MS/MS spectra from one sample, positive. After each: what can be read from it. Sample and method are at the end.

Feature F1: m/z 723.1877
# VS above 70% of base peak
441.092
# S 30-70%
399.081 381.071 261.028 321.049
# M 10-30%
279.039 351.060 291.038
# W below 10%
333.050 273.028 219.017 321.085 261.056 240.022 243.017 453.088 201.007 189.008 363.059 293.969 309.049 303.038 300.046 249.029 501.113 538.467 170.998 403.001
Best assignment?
Level 4: C23H38N4O20S | [M+H]+. Retention time: 1.8 min.

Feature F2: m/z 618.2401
# VS above 70% of base peak
183.065 [C9H11O4+] 153.055 [C8H9O3+] 191.070 [C11H11O3+] 239.091 [C12H15O5+]
# S 30-70%
179.070 [C10H11O3+] 403.140 385.128 193.050 [C10H9O4+] 331.117 [C18H19O6+] 341.102
# M 10-30%
221.081 [C12H13O4+] 193.086 [C11H13O3+] 367.117 207.065 [C11H11O4+] 195.065 [C10H11O4+] 167.071 [C9H11O3+] 233.081 [C13H13O4+]
# W below 10%
245.081 [C14H13O4+] 263.091 [C14H15O5+] 357.133 151.039 [C8H7O3+] 165.055 [C9H9O3+] 177.054 173.060 [C11H9O2+] 203.071 [C12H11O3+] 219.066 [C12H11O4+] 209.080 [C11H13O4+] 359.111
What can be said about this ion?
C27H40NO15+; most likely C27H36O15 as [M+NH4]+. No structure assigned. Retention time: 1.9 min.

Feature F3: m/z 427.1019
# VS above 70% of base peak
287.055 [C15H11O6+] 139.039 [C7H7O3+]
# S 30-70%
275.055 [C14H11O6+] 409.092 [C22H17O8+ loss of H2O]
# M 10-30%
257.045 [C14H9O5+] 123.044 [C7H7O2+] 233.045 [C12H9O5+] 283.060 [C16H11O5+] 247.061 [C13H11O5+] 301.072 [C16H13O6+] 191.034 [C10H7O4+] 245.044 [C13H9O5+] 163.039 [C9H7O3+] 251.055 [C12H11O6+] 299.055 [C16H11O6+] 259.060 [C14H11O5+]
# W below 10%
269.043 229.050 [C13H9O4+] 151.039 [C8H7O3+] 203.034 [C11H7O4+] 367.087 179.034 [C9H7O4+] 261.027 80.985 127.040 248.996
What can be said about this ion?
C22H19O9+; most likely C22H18O9 as [M+H]+. No structure assigned. Retention time: 2.1 min.

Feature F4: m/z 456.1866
# VS above 70% of base peak
153.055 [C8H9O3+] 191.070 [C11H11O3+]
# S 30-70%
183.065 [C9H11O4+] 239.091 [C12H15O5+] 179.070 [C10H11O3+]
# M 10-30%
341.101 [C19H17O6+] 331.117 [C18H19O6+] 385.128 [C21H21O7+ loss of H9NO3] 151.039 [C8H7O3+] 193.050 [C10H9O4+] 221.080 [C12H13O4+] 207.065 [C11H11O4+] 367.118 [C21H19O6+ loss of H11NO4] 177.055 [C10H9O3+]
# W below 10%
193.086 [C11H13O3+] 403.135 195.066 [C10H11O4+] 104.078 357.128 355.116 195.850 448.077 104.892 93.902 50.007 52.061
Annotation?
C21H30NO10+; most likely C21H26O10 as [M+NH4]+. No structure assigned. Retention time: 3.1 min.

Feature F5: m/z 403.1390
# VS above 70% of base peak
191.070 [C11H11O3+] 153.055 [C8H9O3+]
# S 30-70%
331.117 [C18H19O6+ loss of C3H4O2] 341.101 [C19H17O6+ loss of C2H6O2]
# M 10-30%
323.092 [C19H15O5+ loss of C2H8O3] 385.129 [C21H21O7+ loss of H2O] 179.071 [C10H11O3+] 367.118 [C21H19O6+ loss of 2 H2O] 193.049 [C10H9O4+] 159.044 [C10H7O2+] 207.065 [C11H11O4+] 217.085 [C13H13O3+] 309.074 245.080 [C14H13O4+]
# W below 10%
335.091 [C20H15O5+ loss of CH8O3] 173.060 [C11H9O2+] 137.060 [C8H9O2+] 167.071 [C9H11O3+] 403.144 203.071 [C12H11O3+] 177.055 [C10H9O3+] 167.034 [C8H7O4+] 215.071 [C13H11O3+] 343.119 [C19H19O6+ loss of C2H4O2] 359.113 [C19H19O7+ loss of C2H4O] 322.869 295.095 357.133 [C20H21O6+ loss of CH2O2]
Annotation?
Composition C21H23O8+; not identified further. Retention time: 3.2 min.

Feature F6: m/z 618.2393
# VS above 70% of base peak
153.055 [C8H9O3+] 191.070 [C11H11O3+] 183.065 [C9H11O4+] 239.092 [C12H15O5+]
# S 30-70%
179.070 [C10H11O3+] 403.139 331.118 [C18H19O6+] 385.129 341.102
# M 10-30%
193.050 [C10H9O4+] 221.081 [C12H13O4+] 193.086 [C11H13O3+] 367.117 207.065 [C11H11O4+]
# W below 10%
219.066 [C12H11O4+] 245.080 [C14H13O4+] 195.064 [C10H11O4+] 177.055 [C10H9O3+] 151.039 [C8H7O3+] 167.070 [C9H11O3+] 323.092 [C19H15O5+] 263.091 [C14H15O5+] 233.081 [C13H13O4+] 165.055 [C9H9O3+] 133.029 [C8H5O2+] 347.110 163.039 [C9H7O3+] 253.879
Identity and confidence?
C27H40NO15+; most likely C27H36O15 as [M+NH4]+. No structure assigned. Retention time: 3.2 min.

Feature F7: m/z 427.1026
# VS above 70% of base peak
287.055 [C15H11O6+] 139.039 [C7H7O3+]
# S 30-70%
275.055 [C14H11O6+] 409.092 [C22H17O8+ loss of H2O]
# M 10-30%
233.045 [C12H9O5+] 257.044 [C14H9O5+] 123.044 [C7H7O2+] 247.060 [C13H11O5+] 283.059 [C16H11O5+] 301.071 [C16H13O6+] 245.045 [C13H9O5+] 259.059 [C14H11O5+]
# W below 10%
191.034 [C10H7O4+] 163.038 [C9H7O3+] 299.055 [C16H11O6+] 251.056 [C12H11O6+] 271.059 [C15H11O5+] 151.040 [C8H7O3+] 269.045 [C15H9O5+] 203.034 [C11H7O4+] 179.034 [C9H7O4+] 427.102 [C22H19O9+ (precursor)] 391.081 255.065 275.085 127.039 229.049 181.049
What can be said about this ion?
C22H19O9+; most likely C22H18O9 as [M+H]+. No structure assigned. Retention time: 3.5 min.

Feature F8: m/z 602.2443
# VS above 70% of base peak
191.070 [C11H11O3+] 239.091 [C12H15O5+] 137.060 [C8H9O2+] 153.055 [C8H9O3+]
# S 30-70%
369.134 315.123 [C18H19O5+] 387.145 179.070 [C10H11O3+]
# M 10-30%
221.081 [C12H13O4+] 325.107 [C19H17O5+] 193.086 [C11H13O3+] 175.076 [C11H11O2+] 193.049 [C10H9O4+] 177.055 [C10H9O3+] 351.121 343.119 217.086 [C13H13O3+]
# W below 10%
245.081 [C14H13O4+] 542.911 205.087 [C12H13O3+] 293.079 429.754 537.746 72.876
Which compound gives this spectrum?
Composition C27H40NO14+; not identified further. Retention time: 3.5 min.

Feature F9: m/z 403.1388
# VS above 70% of base peak
153.055 [C8H9O3+] 191.070 [C11H11O3+]
# S 30-70%
331.117 [C18H19O6+ loss of C3H4O2] 341.102 [C19H17O6+ loss of C2H6O2]
# M 10-30%
323.092 [C19H15O5+ loss of C2H8O3] 385.128 [C21H21O7+ loss of H2O] 179.070 [C10H11O3+] 159.044 [C10H7O2+] 367.117 [C21H19O6+ loss of 2 H2O] 309.075 [C18H13O5+ loss of C3H10O3] 193.050 [C10H9O4+] 245.081 [C14H13O4+]
# W below 10%
167.071 [C9H11O3+] 295.097 [C18H15O4+] 207.066 [C11H11O4+] 217.086 [C13H13O3+] 203.071 [C12H11O3+] 177.055 [C10H9O3+] 215.071 [C13H11O3+] 357.134 [C20H21O6+ loss of CH2O2] 349.107 [C21H17O5+ loss of 3 H2O] 359.112 [C19H19O7+ loss of C2H4O] 173.060 [C11H9O2+] 335.092 [C20H15O5+ loss of CH8O3] 221.081 [C12H13O4+] 311.092 [C18H15O5+ loss of C3H8O3] 343.118 [C19H19O6+ loss of C2H4O2] 403.142 [C21H23O8+ (precursor)]
Best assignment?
Composition C21H23O8+; not identified further. Retention time: 3.6 min.

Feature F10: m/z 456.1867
# VS above 70% of base peak
153.055 [C8H9O3+] 191.070 [C11H11O3+] 183.065 [C9H11O4+]
# S 30-70%
239.092 [C12H15O5+] 179.070 [C10H11O3+]
# M 10-30%
331.118 [C18H19O6+] 341.101 [C19H17O6+] 385.128 [C21H21O7+ loss of H9NO3] 193.050 [C10H9O4+] 221.081 [C12H13O4+]
# W below 10%
403.140 [C21H23O8+ loss of 2 H2O + NH3] 367.118 [C21H19O6+ loss of H11NO4] 193.086 [C11H13O3+] 165.055 [C9H9O3+] 173.059 [C11H9O2+] 151.040 [C8H7O3+] 177.055 [C10H9O3+] 323.091 [C19H15O5+] 207.065 [C11H11O4+] 133.028 [C8H5O2+] 167.069 195.065 203.070 245.082 233.081 357.133 217.086 359.113
Which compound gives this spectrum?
C21H30NO10+; most likely C21H26O10 as [M+NH4]+. No structure assigned. Retention time: 3.7 min.

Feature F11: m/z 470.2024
# VS above 70% of base peak
167.070 [C9H11O3+] 191.070 [C11H11O3+] 153.055 [C8H9O3+]
# S 30-70%
239.091 [C12H15O5+] 193.086 [C11H13O3+]
# M 10-30%
197.081 [C10H13O4+] 345.133 [C19H21O6+] 221.081 [C12H13O4+] 399.143 [C22H23O7+ loss of H9NO3] 207.065 [C11H11O4+] 193.050 [C10H9O4+] 355.117 [C20H19O6+] 179.070 [C10H11O3+] 205.086 [C12H13O3+] 165.055 [C9H9O3+] 323.091 [C19H15O5+] 381.133 [C22H21O6+ loss of H11NO4]
# W below 10%
417.155 [C22H25O8+ loss of 2 H2O + NH3] 173.060 [C11H9O2+] 209.081 [C11H13O4+] 177.054 [C10H9O3+] 195.065 [C10H11O4+] 203.071 [C12H11O3+] 373.126 161.059 [C10H9O2+] 159.044 [C10H7O2+] 217.086 [C13H13O3+] 133.029 [C8H5O2+]
Best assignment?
C22H32NO10+; most likely C22H28O10 as [M+NH4]+. No structure assigned. Retention time: 3.9 min.

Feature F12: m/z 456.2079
# VS above 70% of base peak
259.118 [C12H19O6+] 241.107 [C12H17O5+]
# S 30-70%
127.039 [C6H7O3+] 85.029 [C4H5O2+] 115.076 [C6H11O2+] 145.050 [C6H9O4+]
# M 10-30%
69.071 [C5H9+] 109.029 [C6H5O2+] 97.029 [C5H5O2+] 97.066 [C6H9O+]
# W below 10%
69.034 [C4H5O+] 180.086 [C6H14NO5+] 223.098 [C12H15O4+] 81.034 [C5H5O+] 431.049 99.045 316.071 445.113 112.910 50.963
Which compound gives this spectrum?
C18H34NO12+; most likely C18H30O12 as [M+NH4]+. No structure assigned. Retention time: 4.1 min.

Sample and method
Organism: Elettaria cardamomum
Acquired on: Orbitrap Fusion
Material: leaf
Setting: botanical garden, adult live plants
Study: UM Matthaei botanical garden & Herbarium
